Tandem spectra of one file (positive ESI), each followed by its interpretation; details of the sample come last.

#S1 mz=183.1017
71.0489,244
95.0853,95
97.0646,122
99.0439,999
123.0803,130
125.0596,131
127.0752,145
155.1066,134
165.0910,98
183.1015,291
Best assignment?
The ion is C10H15O3+. Possibly formed in the source. (p = 1.00). Elutes at 3.2 min.
Peak assignments: 71.0489 C4H7O+ loss of C6H8O2 | 95.0853 C7H11+ loss of C3H4O3 | 97.0646 C6H9O+ loss of C4H6O2 | 99.0439 C5H7O2+ loss of C5H8O | 123.0803 C8H11O+ loss of C2H4O2 | 125.0596 C7H9O2+ loss of C3H6O | 127.0752 C7H11O2+ loss of C3H4O | 155.1066 C9H15O2+ loss of CO | 165.0910 C10H13O2+ loss of H2O | 183.1015 C10H15O3+ (precursor)

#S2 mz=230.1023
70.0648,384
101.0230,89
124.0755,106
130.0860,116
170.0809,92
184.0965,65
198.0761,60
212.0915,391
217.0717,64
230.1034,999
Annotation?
Not annotated. Elutes at 3.2 min.

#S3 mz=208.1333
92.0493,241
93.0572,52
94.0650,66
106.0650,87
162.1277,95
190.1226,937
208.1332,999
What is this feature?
The ion is C12H18NO2+. (p = 0.99). Elutes at 3.0 min.
Peak assignments: 92.0493 C6H6N+ loss of C6H12O2 | 94.0650 C6H8N+ loss of C6H10O2 | 106.0650 C7H8N+ loss of C5H10O2 | 162.1277 C11H16N+ loss of CH2O2 | 190.1226 C12H16NO+ loss of H2O | 208.1332 C12H18NO2+ (precursor)

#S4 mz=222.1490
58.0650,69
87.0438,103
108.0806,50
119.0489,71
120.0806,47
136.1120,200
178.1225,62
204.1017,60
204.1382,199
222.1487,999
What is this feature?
Ion formula probably C13H20NO2+. (p = 0.83). Elutes at 3.1 min.
Peak assignments: 58.0650 C3H8N+ loss of C10H12O2 | 87.0438 C4H7O2+ loss of C9H13N | 108.0806 C7H10N+ loss of C6H10O2 | 119.0489 C8H7O+ loss of C5H13NO | 120.0806 C8H10N+ loss of C5H10O2 | 136.1120 C9H14N+ loss of C4H6O2 | 178.1225 C11H16NO+ loss of C2H4O | 204.1382 C13H18NO+ loss of H2O | 222.1487 C13H20NO2+ (precursor)

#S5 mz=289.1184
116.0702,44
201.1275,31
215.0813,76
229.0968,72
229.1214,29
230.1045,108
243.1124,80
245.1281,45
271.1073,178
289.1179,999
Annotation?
The ion is C15H17N2O4+. Possibly formed in the source. (p = 0.98). Elutes at 2.9 min.
Peak assignments: 116.0702 C5H10NO2+ loss of C10H7NO2 | 201.1275 C14H17O+ loss of CN2O3 | 215.0813 C12H11N2O2+ loss of C3H6O2 | 229.0968 C13H13N2O2+ loss of C2H4O2 | 230.1045 C13H14N2O2+• | 243.1124 C14H15N2O2+ loss of CH2O2 | 245.1281 C14H17N2O2+ loss of CO2 | 271.1073 C15H15N2O3+ loss of H2O | 289.1179 C15H17N2O4+ (precursor)

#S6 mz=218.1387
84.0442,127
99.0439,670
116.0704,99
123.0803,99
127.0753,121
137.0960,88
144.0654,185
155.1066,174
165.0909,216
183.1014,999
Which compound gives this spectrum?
The ion is C10H20NO4+. (p = 1.00). Elutes at 3.1 min.
Peak assignments: 99.0439 C5H7O2+ loss of C5H13NO2 | 123.0803 C8H11O+ loss of C2H9NO3 | 127.0753 C7H11O2+ loss of C3H9NO2 | 137.0960 C9H13O+ loss of CH7NO3 | 155.1066 C9H15O2+ loss of CH5NO2 | 165.0909 C10H13O2+ loss of 2 H2O + NH3 | 183.1014 C10H15O3+ loss of H2O + NH3

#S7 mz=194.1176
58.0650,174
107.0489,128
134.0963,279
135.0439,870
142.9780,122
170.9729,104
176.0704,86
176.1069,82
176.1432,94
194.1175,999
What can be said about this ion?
The ion is C11H16NO2+. (p = 0.98). Elutes at 2.9 min.
Peak assignments: 58.0650 C3H8N+ loss of C8H8O2 | 107.0489 C7H7O+ loss of C4H9NO | 134.0963 C9H12N+ loss of C2H4O2 | 135.0439 C8H7O2+ loss of C3H9N | 176.1069 C11H14NO+ loss of H2O | 194.1175 C11H16NO2+ (precursor)

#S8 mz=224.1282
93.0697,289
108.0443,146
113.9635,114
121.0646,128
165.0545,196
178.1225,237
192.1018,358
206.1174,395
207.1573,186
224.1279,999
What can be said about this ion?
The ion is C12H18NO3+. (p = 1.00). Elutes at 3.0 min.
Peak assignments: 93.0697 C7H9+ loss of C5H9NO3 | 108.0443 C6H6NO+ loss of C6H12O2 | 121.0646 C8H9O+ loss of C4H9NO2 | 165.0545 C9H9O3+ loss of C3H9N | 178.1225 C11H16NO+ loss of CH2O2 | 192.1018 C11H14NO2+ loss of CH4O | 206.1174 C12H16NO2+ loss of H2O | 224.1279 C12H18NO3+ (precursor)

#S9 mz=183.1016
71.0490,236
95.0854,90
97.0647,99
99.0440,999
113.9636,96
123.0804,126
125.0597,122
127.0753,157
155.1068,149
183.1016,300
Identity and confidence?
The ion is C10H15O3+. Possibly formed in the source. (p = 1.00). Elutes at 3.0 min.
Peak assignments: 71.0490 C4H7O+ loss of C6H8O2 | 95.0854 C7H11+ loss of C3H4O3 | 97.0647 C6H9O+ loss of C4H6O2 | 99.0440 C5H7O2+ loss of C5H8O | 123.0804 C8H11O+ loss of C2H4O2 | 125.0597 C7H9O2+ loss of C3H6O | 127.0753 C7H11O2+ loss of C3H4O | 155.1068 C9H15O2+ loss of CO | 183.1016 C10H15O3+ (precursor)

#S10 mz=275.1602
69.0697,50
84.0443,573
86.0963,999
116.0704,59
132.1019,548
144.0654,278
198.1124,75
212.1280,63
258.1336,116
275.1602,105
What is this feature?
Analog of gamma-Glutamylleucine (CC(C)CC(N=C(O)CCC(N)C(=O)O)C(=O)O); mass difference +14.0157, +CH2. 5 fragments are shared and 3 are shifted. Likely C12H22N2O5, observed as [M+H]+. Most simply one more CH2 (methylated form or homolog), position undetermined. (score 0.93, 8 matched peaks). Elutes at 2.8 min.
Peak assignments: 84.0443 C4H6NO+ loss of C8H17NO4 | 86.0963 C5H12N+ loss of C7H11NO5 | 116.0704 C5H10NO2+ loss of C7H13NO3 | 132.1019 C6H14NO2+ loss of C6H9NO3 | 144.0654 C6H10NO3+ loss of C6H13NO2 | 198.1124 C10H16NO3+ loss of C2H7NO2 | 212.1280 C11H18NO3+ loss of CH5NO2 | 258.1336 C12H20NO5+ loss of NH3 | 275.1602 C12H23N2O5+ (precursor)

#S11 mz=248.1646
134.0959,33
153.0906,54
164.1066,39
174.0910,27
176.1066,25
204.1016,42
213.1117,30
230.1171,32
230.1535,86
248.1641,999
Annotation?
C15H22NO2+; most likely C15H21NO2 as [M+H]+. No structure assigned. (p = 0.84). Elutes at 3.2 min.
Peak assignments: 134.0959 C9H12N+ loss of C6H10O2 | 153.0906 C9H13O2+ loss of C6H9N | 164.1066 C10H14NO+ loss of C5H8O | 174.0910 C11H12NO+ loss of C4H10O | 176.1066 C11H14NO+ loss of C4H8O | 204.1016 C12H14NO2+ loss of C3H8 | 230.1535 C15H20NO+ loss of H2O | 248.1641 C15H22NO2+ (precursor)

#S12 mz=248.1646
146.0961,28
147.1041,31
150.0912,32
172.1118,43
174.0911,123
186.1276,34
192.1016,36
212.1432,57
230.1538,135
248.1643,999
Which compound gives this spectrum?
The ion is C15H22NO2+. (p = 1.00). Elutes at 3.0 min.
Peak assignments: 146.0961 C10H12N+ loss of C5H10O2 | 147.1041 C10H13N+• | 150.0912 C9H12NO+ loss of C6H10O | 172.1118 C12H14N+ loss of C3H8O2 | 174.0911 C11H12NO+ loss of C4H10O | 186.1276 C13H16N+ loss of C2H6O2 | 192.1016 C11H14NO2+ loss of C4H8 | 212.1432 C15H18N+ loss of 2 H2O | 230.1538 C15H20NO+ loss of H2O | 248.1643 C15H22NO2+ (precursor)

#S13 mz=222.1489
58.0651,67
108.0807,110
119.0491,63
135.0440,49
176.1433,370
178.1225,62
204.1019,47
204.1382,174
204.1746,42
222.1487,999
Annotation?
The ion is C13H20NO2+. (p = 0.99). Elutes at 3.2 min.
Peak assignments: 58.0651 C3H8N+ loss of C10H12O2 | 108.0807 C7H10N+ loss of C6H10O2 | 119.0491 C8H7O+ loss of C5H13NO | 135.0440 C8H7O2+ loss of C5H13N | 176.1433 C12H18N+ loss of CH2O2 | 178.1225 C11H16NO+ loss of C2H4O | 204.1382 C13H18NO+ loss of H2O | 222.1487 C13H20NO2+ (precursor)

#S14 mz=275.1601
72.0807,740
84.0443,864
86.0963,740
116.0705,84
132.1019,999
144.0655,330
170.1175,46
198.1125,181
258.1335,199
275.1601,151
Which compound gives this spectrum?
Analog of gamma-Glutamylleucine (CC(C)CC(N=C(O)CCC(N)C(=O)O)C(=O)O); mass difference +14.0157, +CH2. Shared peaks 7, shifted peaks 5. So [M+H]+ of C12H22N2O5. Reads as one more CH2 (methylated form or homolog). The scaffold is a hypothesis. Elutes at 2.9 min.
Peak assignments: 84.0443 C4H6NO+ loss of C8H17NO4 | 86.0963 C5H12N+ loss of C7H11NO5 | 116.0705 C5H10NO2+ loss of C7H13NO3 | 132.1019 C6H14NO2+ loss of C6H9NO3 | 144.0655 C6H10NO3+ loss of C6H13NO2 | 170.1175 C9H16NO2+ loss of C3H7NO3 | 198.1125 C10H16NO3+ loss of C2H7NO2 | 258.1335 C12H20NO5+ loss of NH3 | 275.1601 C12H23N2O5+ (precursor)

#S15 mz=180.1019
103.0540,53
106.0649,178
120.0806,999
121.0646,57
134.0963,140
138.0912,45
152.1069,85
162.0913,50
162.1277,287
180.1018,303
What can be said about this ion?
The ion is C10H14NO2+. (p = 1.00). Elutes at 2.8 min.
Peak assignments: 103.0540 C8H7+ loss of C2H7NO2 | 106.0649 C7H8N+ loss of C3H6O2 | 120.0806 C8H10N+ loss of C2H4O2 | 121.0646 C8H9O+ loss of C2H5NO | 134.0963 C9H12N+ loss of CH2O2 | 138.0912 C8H12NO+ loss of C2H2O | 152.1069 C9H14NO+ loss of CO | 162.0913 C10H12NO+ loss of H2O | 180.1018 C10H14NO2+ (precursor)

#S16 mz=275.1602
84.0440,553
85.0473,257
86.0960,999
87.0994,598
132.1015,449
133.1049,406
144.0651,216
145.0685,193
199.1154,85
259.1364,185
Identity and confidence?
The ion is C12H23N2O5+. This ion alone may not settle the call. (p = 0.98). Elutes at 2.8 min.
Peak assignments: 84.0440 C4H6NO+ loss of C8H17NO4 | 86.0960 C5H12N+ loss of C7H11NO5 | 132.1015 C6H14NO2+ loss of C6H9NO3 | 144.0651 C6H10NO3+ loss of C6H13NO2

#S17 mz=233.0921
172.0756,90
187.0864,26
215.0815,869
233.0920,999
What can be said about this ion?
C12H13N2O3+; most likely C12H12N2O3 as [M+H]+. No structure assigned. (p = 0.84). Elutes at 3.2 min.
Chance of each structure for C12H12N2O3 [M+H]+: nalidixic acid, CCn1cc(C(=O)O)c(=O)c2ccc(C)nc21 (25%) | COc1ccc2nc3n(c(=O)c2c1)CCC3O (7%) | not listed (68%)
Peak assignments: 172.0756 C11H10NO+ loss of CH3NO2 | 215.0815 C12H11N2O2+ loss of H2O | 233.0920 C12H13N2O3+ (precursor)

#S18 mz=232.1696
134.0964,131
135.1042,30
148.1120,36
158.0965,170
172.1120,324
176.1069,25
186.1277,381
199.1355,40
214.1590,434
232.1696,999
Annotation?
C15H22NO+; most likely C15H21NO as [M+H]+. No structure assigned. (p = 0.90). Elutes at 2.9 min.
Peak assignments: 134.0964 C9H12N+ loss of C6H10O | 148.1120 C10H14N+ loss of C5H8O | 158.0965 C11H12N+ loss of C4H10O | 172.1120 C12H14N+ loss of C3H8O | 176.1069 C11H14NO+ loss of C4H8 | 186.1277 C13H16N+ loss of C2H6O | 214.1590 C15H20N+ loss of H2O | 232.1696 C15H22NO+ (precursor)

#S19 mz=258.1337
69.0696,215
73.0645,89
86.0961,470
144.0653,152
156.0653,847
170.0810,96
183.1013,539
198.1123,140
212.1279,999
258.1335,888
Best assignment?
The ion is C12H20NO5+. Likely class: Carboxylic acids and derivatives. (p = 1.00). Elutes at 2.9 min.
Peak assignments: 69.0696 C5H9+ loss of C7H11NO5 | 73.0645 C4H9O+ loss of C8H11NO4 | 86.0961 C5H12N+ loss of C7H8O5 | 144.0653 C6H10NO3+ loss of C6H10O2 | 156.0653 C7H10NO3+ loss of C5H10O2 | 170.0810 C8H12NO3+ loss of C4H8O2 | 183.1013 C10H15O3+ loss of C2H5NO2 | 198.1123 C10H16NO3+ loss of C2H4O2 | 212.1279 C11H18NO3+ loss of CH2O2 | 258.1335 C12H20NO5+ (precursor)

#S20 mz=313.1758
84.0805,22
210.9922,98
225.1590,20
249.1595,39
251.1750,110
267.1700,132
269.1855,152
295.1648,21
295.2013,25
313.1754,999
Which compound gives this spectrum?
The ion is C15H25N2O5+. (p = 0.99). Elutes at 2.9 min.
Peak assignments: 84.0805 C5H10N+ | 225.1590 C12H21N2O2+ loss of C3H4O3 | 249.1595 C14H21N2O2+ loss of CH2O2 + H2O | 251.1750 C14H23N2O2+ loss of CH2O3 | 267.1700 C14H23N2O3+ loss of CH2O2 | 269.1855 C14H25N2O3+ loss of CO2 | 295.1648 C15H23N2O4+ loss of H2O | 313.1754 C15H25N2O5+ (precursor)

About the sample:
Acquired on: Orbitrap Fusion Lumos
Preparation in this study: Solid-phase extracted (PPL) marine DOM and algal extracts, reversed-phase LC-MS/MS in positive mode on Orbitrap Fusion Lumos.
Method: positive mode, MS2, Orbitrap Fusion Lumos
Material: algal extract
Project: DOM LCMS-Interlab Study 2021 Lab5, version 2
